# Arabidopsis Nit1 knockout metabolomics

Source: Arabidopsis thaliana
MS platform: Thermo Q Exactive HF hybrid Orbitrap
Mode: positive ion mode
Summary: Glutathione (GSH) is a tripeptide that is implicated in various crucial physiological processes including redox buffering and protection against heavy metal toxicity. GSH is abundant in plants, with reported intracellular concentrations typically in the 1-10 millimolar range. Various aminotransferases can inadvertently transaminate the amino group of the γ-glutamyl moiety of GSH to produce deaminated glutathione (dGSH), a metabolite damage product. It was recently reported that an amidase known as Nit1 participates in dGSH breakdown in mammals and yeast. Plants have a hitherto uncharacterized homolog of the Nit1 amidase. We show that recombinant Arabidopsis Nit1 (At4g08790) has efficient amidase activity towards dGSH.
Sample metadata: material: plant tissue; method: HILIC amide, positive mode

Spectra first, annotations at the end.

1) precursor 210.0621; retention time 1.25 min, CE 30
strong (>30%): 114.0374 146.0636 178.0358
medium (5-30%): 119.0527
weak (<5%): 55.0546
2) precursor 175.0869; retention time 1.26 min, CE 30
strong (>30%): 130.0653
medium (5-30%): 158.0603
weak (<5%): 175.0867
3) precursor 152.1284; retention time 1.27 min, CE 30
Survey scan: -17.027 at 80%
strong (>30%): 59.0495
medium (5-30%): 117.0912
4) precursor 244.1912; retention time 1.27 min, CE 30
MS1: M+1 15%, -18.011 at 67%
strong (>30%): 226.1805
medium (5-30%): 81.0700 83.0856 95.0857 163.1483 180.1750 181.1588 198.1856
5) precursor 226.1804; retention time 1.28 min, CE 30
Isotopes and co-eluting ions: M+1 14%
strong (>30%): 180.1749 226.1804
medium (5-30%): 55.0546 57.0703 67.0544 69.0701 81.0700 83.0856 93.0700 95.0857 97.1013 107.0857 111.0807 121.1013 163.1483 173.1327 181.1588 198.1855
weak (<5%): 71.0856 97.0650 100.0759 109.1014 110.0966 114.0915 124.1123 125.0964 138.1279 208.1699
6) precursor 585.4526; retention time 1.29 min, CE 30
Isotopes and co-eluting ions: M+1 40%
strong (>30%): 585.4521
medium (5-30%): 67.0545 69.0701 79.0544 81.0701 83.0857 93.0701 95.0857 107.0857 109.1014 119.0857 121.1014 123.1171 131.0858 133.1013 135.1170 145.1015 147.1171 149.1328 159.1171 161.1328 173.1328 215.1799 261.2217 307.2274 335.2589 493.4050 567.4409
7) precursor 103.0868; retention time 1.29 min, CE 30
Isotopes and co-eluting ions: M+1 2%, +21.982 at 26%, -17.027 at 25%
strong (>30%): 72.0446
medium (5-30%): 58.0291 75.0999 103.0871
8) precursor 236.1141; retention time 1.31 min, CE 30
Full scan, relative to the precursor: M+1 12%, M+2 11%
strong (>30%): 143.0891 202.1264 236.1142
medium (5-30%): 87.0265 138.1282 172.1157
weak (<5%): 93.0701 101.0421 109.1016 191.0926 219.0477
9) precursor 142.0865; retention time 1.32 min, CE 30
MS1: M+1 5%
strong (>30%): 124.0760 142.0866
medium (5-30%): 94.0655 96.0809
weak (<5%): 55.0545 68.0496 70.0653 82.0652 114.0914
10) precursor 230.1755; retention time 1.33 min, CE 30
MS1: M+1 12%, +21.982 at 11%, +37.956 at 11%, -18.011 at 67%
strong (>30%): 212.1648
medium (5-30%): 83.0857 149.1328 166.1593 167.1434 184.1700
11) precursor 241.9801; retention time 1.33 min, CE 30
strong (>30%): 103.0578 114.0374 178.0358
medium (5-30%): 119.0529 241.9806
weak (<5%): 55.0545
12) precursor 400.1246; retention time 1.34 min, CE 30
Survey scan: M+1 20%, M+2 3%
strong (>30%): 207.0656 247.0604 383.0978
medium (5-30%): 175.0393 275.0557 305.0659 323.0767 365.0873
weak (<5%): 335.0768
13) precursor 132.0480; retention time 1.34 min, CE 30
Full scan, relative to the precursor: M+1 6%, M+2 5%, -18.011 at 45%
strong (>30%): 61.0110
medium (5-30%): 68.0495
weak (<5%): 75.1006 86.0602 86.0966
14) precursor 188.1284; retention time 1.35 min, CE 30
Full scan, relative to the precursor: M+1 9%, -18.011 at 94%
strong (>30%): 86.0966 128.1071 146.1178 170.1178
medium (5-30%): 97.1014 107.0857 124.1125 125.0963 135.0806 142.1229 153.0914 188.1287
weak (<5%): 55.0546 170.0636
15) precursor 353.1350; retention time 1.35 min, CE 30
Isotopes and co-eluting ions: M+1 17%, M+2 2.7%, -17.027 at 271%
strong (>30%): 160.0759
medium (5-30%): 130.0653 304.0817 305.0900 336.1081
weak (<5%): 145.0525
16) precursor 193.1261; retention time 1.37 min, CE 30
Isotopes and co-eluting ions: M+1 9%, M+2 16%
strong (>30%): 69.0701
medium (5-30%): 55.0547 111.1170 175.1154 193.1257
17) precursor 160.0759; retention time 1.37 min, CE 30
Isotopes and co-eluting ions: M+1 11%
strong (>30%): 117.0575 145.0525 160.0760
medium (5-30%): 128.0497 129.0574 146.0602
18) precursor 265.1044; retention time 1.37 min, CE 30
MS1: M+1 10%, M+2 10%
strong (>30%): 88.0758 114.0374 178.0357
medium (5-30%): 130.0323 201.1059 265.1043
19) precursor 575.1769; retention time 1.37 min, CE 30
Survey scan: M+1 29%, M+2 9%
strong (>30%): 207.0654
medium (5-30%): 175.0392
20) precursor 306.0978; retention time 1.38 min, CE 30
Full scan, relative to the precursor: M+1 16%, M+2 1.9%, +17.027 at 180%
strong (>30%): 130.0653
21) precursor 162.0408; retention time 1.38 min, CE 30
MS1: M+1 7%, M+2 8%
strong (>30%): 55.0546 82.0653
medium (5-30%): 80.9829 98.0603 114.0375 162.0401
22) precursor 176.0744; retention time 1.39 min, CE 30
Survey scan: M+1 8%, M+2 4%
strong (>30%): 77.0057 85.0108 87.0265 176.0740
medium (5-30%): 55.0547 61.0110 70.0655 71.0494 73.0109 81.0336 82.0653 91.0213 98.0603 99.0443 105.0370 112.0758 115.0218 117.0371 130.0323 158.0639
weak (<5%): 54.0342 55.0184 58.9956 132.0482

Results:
1 (210.0621): Ion C7H16NO2S2+, likely [M+H]+ of C7H15NO2S2; structure open.
Assigned peaks: 55.0546: C4H7+; 114.0374: C5H8NS+ loss of C2H8O2S; 119.0527: C5H11OS+ loss of C2H5NOS; 146.0636: C6H12NOS+ loss of CH4OS; 178.0358: C6H12NOS2+ loss of CH4O
2 (175.0869): Ion C10H11N2O+, likely [M+H]+ of C10H10N2O; structure open. Class: Indoles and derivatives.
Assigned peaks: 130.0653: C9H8N+ loss of CH3NO; 158.0603: C10H8NO+ loss of NH3; 175.0867: precursor
Possible structures for C10H10N2O [M+H]+ (probability): indole-3-acetamide, NC(=O)Cc1c[nH]c2ccccc12 30%; something else 70%
3 (152.1284): Ion C6H18NO3+, likely [M+NH4]+ of C6H14O3; structure open. Class: Organooxygen compounds.
Assigned peaks: 59.0495: C3H7O+ loss of C3H11NO2; 117.0912: C6H13O2+ loss of H2O + NH3
Possible structures for C6H14O3 [M+NH4]+ (probability): poly(propylene glycol) macromolecule, CC(O)COC(C)CO 12%; 1,1'-oxydi-2-propanol, CC(O)COCC(C)O 12%; 3-(3-hydroxypropoxy)propan-1-ol, OCCCOCCCO 4%; something else 72%
4 (244.1912): Ion C13H26NO3+, likely [M+H]+ of C13H25NO3; structure open. Class: Fatty Acyls.
Assigned peaks: 81.0700: C6H9+; 83.0856: C6H11+; 95.0857: C7H11+; 163.1483: C12H19+ loss of CH7NO3; 180.1750: C12H22N+ loss of CH2O2 + H2O; 181.1588: C12H21O+ loss of CH5NO2; 198.1856: C12H24NO+ loss of CH2O2; 226.1805: C13H24NO2+ loss of H2O
Possible structures for C13H25NO3 [M+H]+ (probability): 13-amino-13-oxotridecanoic acid, NC(=O)CCCCCCCCCCCC(=O)O (in silico) 21%; something else 79%
5 (226.1804): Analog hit: FA 13:1;O2 | [M+H-H2O]+ | delta -0.9840 | +HN -O. Ion formula C13H24NO2+. Probably O replaced by NH (such as acid to amide); the site is not known. The scaffold is a hypothesis. Possibly an in-source product of 4.
Assigned peaks: 55.0546: C4H7+; 57.0703: C4H9+; 67.0544: C5H7+; 69.0701: C5H9+; 71.0856: C5H11+; 81.0700: C6H9+; 83.0856: C6H11+; 93.0700: C7H9+; 95.0857: C7H11+; 97.0650: C6H9O+; 97.1013: C7H13+; 100.0759: C5H10NO+; 107.0857: C8H11+; 109.1014: C8H13+; 110.0966: C7H12N+; 111.0807: C7H11O+; 114.0915: C6H12NO+; 121.1013: C9H13+; 124.1123: C8H14N+; 125.0964: C8H13O+; 138.1279: C9H16N+ loss of C4H8O2; 163.1483: C12H19+ loss of CH5NO2; 180.1749: C12H22N+ loss of CH2O2; 181.1588: C12H21O+ loss of CH3NO; 226.1804: precursor
6 (585.4526): Ion formula C37H61O5+; adduct and structure open.
Assigned peaks: 67.0545: C5H7+; 69.0701: C5H9+; 79.0544: C6H7+; 81.0701: C6H9+; 83.0857: C6H11+; 93.0701: C7H9+; 95.0857: C7H11+; 107.0857: C8H11+; 109.1014: C8H13+; 119.0857: C9H11+; 121.1014: C9H13+; 123.1171: C9H15+; 131.0858: C10H11+; 133.1013: C10H13+; 135.1170: C10H15+; 145.1015: C11H13+; 147.1171: C11H15+; 149.1328: C11H17+; 159.1171: C12H15+; 161.1328: C12H17+; 173.1328: C13H17+; 215.1799: C16H23+; 261.2217: C18H29O+; 307.2274: C19H31O3+; 335.2589: C21H35O3+; 493.4050: C34H53O2+ loss of C3H8O3; 567.4409: C37H59O4+ loss of H2O; 585.4521: precursor
7 (103.0868): Ion C4H11N2O+, likely [M+H]+ of C4H10N2O; structure open. Class: Organic carbonic acids and derivatives.
Assigned peaks: 58.0291: C2H4NO+ loss of C2H7N; 72.0446: C3H6NO+ loss of CH5N; 103.0871: precursor
Possible structures for C4H10N2O [M+H]+ (probability): Trimethylurea, CNC(=O)N(C)C 22%; something else 78%
8 (236.1141): Ion C10H22NOS2+, likely [M+H]+ of C10H21NOS2; structure open.
Assigned peaks: 87.0265: C4H7S+; 93.0701: C7H9+; 101.0421: C5H9S+; 109.1016: C8H13+; 138.1282: C9H16N+ loss of CH6OS2; 143.0891: C8H15S+ loss of C2H7NOS; 172.1157: C9H18NS+ loss of CH4OS; 191.0926: C9H19S2+ loss of CH3NO; 202.1264: C10H20NOS+ loss of H2S; 236.1142: precursor
Possible structures for C10H21NOS2 [M+H]+ (probability): 9-[(methylthio)nonyl]thiohydroximic acid, CSCCCCCCCCC(S)=NO 7%; C[S+]([O-])CCCCCCCCNC=S (in silico) 4%; something else 89%
9 (142.0865): Ion formula C7H12NO2+; adduct and structure open.
Assigned peaks: 55.0545: C4H7+ loss of C3H5NO2; 68.0496: C4H6N+ loss of C3H6O2; 70.0653: C4H8N+ loss of C3H4O2; 82.0652: C5H8N+ loss of C2H4O2; 94.0655: C6H8N+ loss of CH4O2; 96.0809: C6H10N+ loss of CH2O2; 114.0914: C6H12NO+ loss of CO; 124.0760: C7H10NO+ loss of H2O; 142.0866: precursor
Possible structures for C7H11NO2 [M+H]+ (probability): O=C1CCN2CCC(O)C12 (in silico) 7%; 2-oxa-6-azatricyclo[4.2.1.03,7]nonan-8-ol, OC1C2CN3CCC(O2)C13 7%; 6-hydroxy-2,3,5,6,7,8-hexahydropyrrolizin-1-one, O=C1CCN2CC(O)CC12 4%; something else 82%
10 (230.1755): Ion C12H24NO3+, likely [M+H]+ of C12H23NO3; structure open.
Assigned peaks: 83.0857: C6H11+; 149.1328: C11H17+ loss of CH7NO3; 166.1593: C11H20N+ loss of CH2O2 + H2O; 167.1434: C11H19O+ loss of CH5NO2; 184.1700: C11H22NO+ loss of CH2O2; 212.1648: C12H22NO2+ loss of H2O
Possible structures for C12H23NO3 [M+H]+ (probability): 12-amino-12-oxododecanoic acid, NC(=O)CCCCCCCCCCC(=O)O (in silico) 21%; something else 79%
11 (241.9801): Unassigned.
12 (400.1246): Ion C17H22NO10+, likely [M+NH4]+ of C17H18O10; structure open.
Assigned peaks: 175.0393: C10H7O3+; 207.0656: C11H11O4+; 247.0604: C13H11O5+; 275.0557: C14H11O6+; 305.0659: C15H13O7+ loss of C2H9NO3; 323.0767: C15H15O8+ loss of C2H7NO2; 335.0768: C16H15O8+ loss of CH7NO2; 365.0873: C17H17O9+ loss of H2O + NH3; 383.0978: C17H19O10+ loss of NH3
13 (132.0480): Ion formula C5H10NOS+; adduct and structure open.
Assigned peaks: 61.0110: C2H5S+ loss of C3H5NO; 68.0495: C4H6N+ loss of CH4OS; 86.0602: C4H8NO+ loss of CH2S
14 (188.1284): Ion C9H18NO3+, likely [M+H]+ of C9H17NO3; structure open. Class: Carboxylic acids and derivatives.
Assigned peaks: 55.0546: C4H7+; 86.0966: C5H12N+; 97.1014: C7H13+ loss of C2H5NO3; 107.0857: C8H11+ loss of CH7NO3; 124.1125: C8H14N+ loss of CH2O2 + H2O; 125.0963: C8H13O+ loss of CH5NO2; 128.1071: C7H14NO+ loss of C2H4O2; 135.0806: C9H11O+ loss of 2 H2O + NH3; 142.1229: C8H16NO+ loss of CH2O2; 146.1178: C7H16NO2+ loss of C2H2O; 153.0914: C9H13O2+ loss of H2O + NH3; 170.1178: C9H16NO2+ loss of H2O; 188.1287: precursor
15 (353.1350): Ion formula C16H21N2O7+; adduct and structure open.
Assigned peaks: 130.0653: C9H8N+; 160.0759: C10H10NO+; 304.0817: C15H14NO6+ loss of CH7NO; 336.1081: C16H18NO7+ loss of NH3
16 (193.1261): Ion C9H21O2S+, likely [M+H]+ of C9H20O2S; structure open.
Assigned peaks: 55.0547: C4H7+; 69.0701: C5H9+; 111.1170: C8H15+ loss of CH6O2S; 175.1154: C9H19OS+ loss of H2O; 193.1257: precursor
Possible structures for C9H20O2S [M+H]+ (probability): C[S+]([O-])CCCCCCCCO (in silico) 9%; CCCCCC(O)CC[S+](C)[O-] (in silico) 4%; something else 87%
17 (160.0759): Ion formula C10H10NO+; adduct and structure open. Possibly formed in the source.
Assigned peaks: 117.0575: C8H7N+•; 128.0497: C9H6N+ loss of CH4O; 145.0525: C9H7NO+•; 146.0602: C9H8NO+ loss of CH2; 160.0760: precursor
18 (265.1044): Ion C10H21N2O2S2+, likely [M+H]+ of C10H20N2O2S2; structure open. Class: Oxazinanes.
Assigned peaks: 88.0758: C4H10NO+; 114.0374: C5H8NS+; 130.0323: C5H8NOS+; 178.0357: C6H12NOS2+ loss of C4H9NO; 201.1059: C9H17N2OS+ loss of CH4OS; 265.1043: precursor
Possible structures for C10H20N2O2S2 [M+H]+ (probability): N-(4-methylsulfinylbutyl)morpholine-4-carbothioamide, CS(=O)CCCCNC(=S)N1CCOCC1 19%; something else 81%
19 (575.1769): Ion formula C28H31O13+; adduct and structure open.
Assigned peaks: 175.0392: C10H7O3+; 207.0654: C11H11O4+
20 (306.0978): Ion formula C15H16NO6+; adduct and structure open. This ion alone may not settle the call.
Assigned peaks: 130.0653: C9H8N+
21 (162.0408): Ion formula C6H12NS2+; adduct and structure open.
Assigned peaks: 55.0546: C4H7+; 80.9829: CH5S2+ loss of C5H7N; 82.0653: C5H8N+ loss of CH4S2; 114.0375: C5H8NS+ loss of CH4S; 162.0401: precursor
22 (176.0744): Ion formula C7H14NO2S+; adduct and structure open.
Assigned peaks: 54.0342: C3H4N+; 55.0184: C3H3O+; 55.0547: C4H7+; 58.9956: C2H3S+; 61.0110: C2H5S+; 70.0655: C4H8N+; 71.0494: C4H7O+; 73.0109: C3H5S+; 77.0057: C2H5OS+ loss of C5H9NO; 81.0336: C5H5O+ loss of C2H9NOS; 82.0653: C5H8N+ loss of C2H6O2S; 85.0108: C4H5S+ loss of C3H9NO2; 87.0265: C4H7S+ loss of C3H7NO2; 91.0213: C3H7OS+ loss of C4H7NO; 98.0603: C5H8NO+ loss of C2H6OS; 99.0443: C5H7O2+ loss of C2H7NS; 105.0370: C4H9OS+ loss of C3H5NO; 112.0758: C6H10NO+ loss of CH4OS; 115.0218: C5H7OS+ loss of C2H7NO; 117.0371: C5H9OS+ loss of C2H5NO; 130.0323: C5H8NOS+ loss of C2H6O; 132.0482: C5H10NOS+ loss of C2H4O; 158.0639: C7H12NOS+ loss of H2O; 176.0740: precursor
